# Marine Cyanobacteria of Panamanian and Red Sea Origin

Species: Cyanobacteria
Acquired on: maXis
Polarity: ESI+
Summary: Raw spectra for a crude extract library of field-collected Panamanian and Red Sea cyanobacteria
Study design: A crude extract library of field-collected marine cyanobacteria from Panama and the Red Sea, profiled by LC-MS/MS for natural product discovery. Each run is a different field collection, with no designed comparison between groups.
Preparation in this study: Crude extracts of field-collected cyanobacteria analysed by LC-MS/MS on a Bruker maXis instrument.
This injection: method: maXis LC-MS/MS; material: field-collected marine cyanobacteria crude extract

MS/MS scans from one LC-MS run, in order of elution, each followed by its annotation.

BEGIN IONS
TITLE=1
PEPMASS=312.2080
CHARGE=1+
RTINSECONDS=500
95.085 6 C7H11+
100.075 6 C5H10NO+
101.014 6 C5H6Cl+
109.103 7 C8H13+
177.164 17 C13H21+
194.190 36 C13H24N+
195.190 6
276.232 30 C18H30NO+ loss of HCl
277.237 8
312.209 100 C18H31ClNO+ (precursor)
END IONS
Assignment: Ion formula C18H31ClNO+; adduct and structure open. (p = 0.94)

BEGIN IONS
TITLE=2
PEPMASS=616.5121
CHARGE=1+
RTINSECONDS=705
102.054 16 C4H8NO2+
235.201 12
286.271 17 C17H36NO2+
294.242 29 C18H32NO2+
312.252 33 C18H34NO3+
330.265 12 C18H36NO4+
580.489 18 C35H66NO5+ loss of 2 H2O
598.503 37 C35H68NO6+ loss of H2O
599.506 13
616.513 100 C35H70NO7+ (precursor)
END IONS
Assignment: Likely formula C35H69NO7 ([M+H]+, ion C35H70NO7+). (p = 0.95)

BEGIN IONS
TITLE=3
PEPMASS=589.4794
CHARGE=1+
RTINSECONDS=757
135.114 19
173.134 19 C13H17+
175.144 20
241.195 28 C18H25+
259.208 41 C18H27O+
313.273 100 C19H37O3+
333.242 79 C21H33O3+
358.220 22
571.472 21 C37H63O4+ loss of H2O
589.481 83 C37H65O5+ (precursor)
END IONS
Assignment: Likely formula C37H64O5 ([M+H]+, ion C37H65O5+). Likely class: Glycerolipids. (p = 0.95)

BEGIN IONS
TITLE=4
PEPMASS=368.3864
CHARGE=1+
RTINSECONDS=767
130.160 20 C8H20N+
142.865 3
256.265 9 C16H34NO+
267.001 3
285.301 3
312.327 23 C20H42NO+ loss of C4H8
341.199 4
366.364 5
368.389 100 C24H50NO+ (precursor)
END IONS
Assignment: Likely formula C24H49NO ([M+H]+, ion C24H50NO+). (p = 0.92).
Possible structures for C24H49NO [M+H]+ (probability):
38% N,N-dibutylhexadecanamide, CCCCCCCCCCCCCCCC(=O)N(CCCC)CCCC
6% CCCCCCCCCCCCCCCC(=O)N(CC(C)C)CC(C)C (in silico)
56% none of these
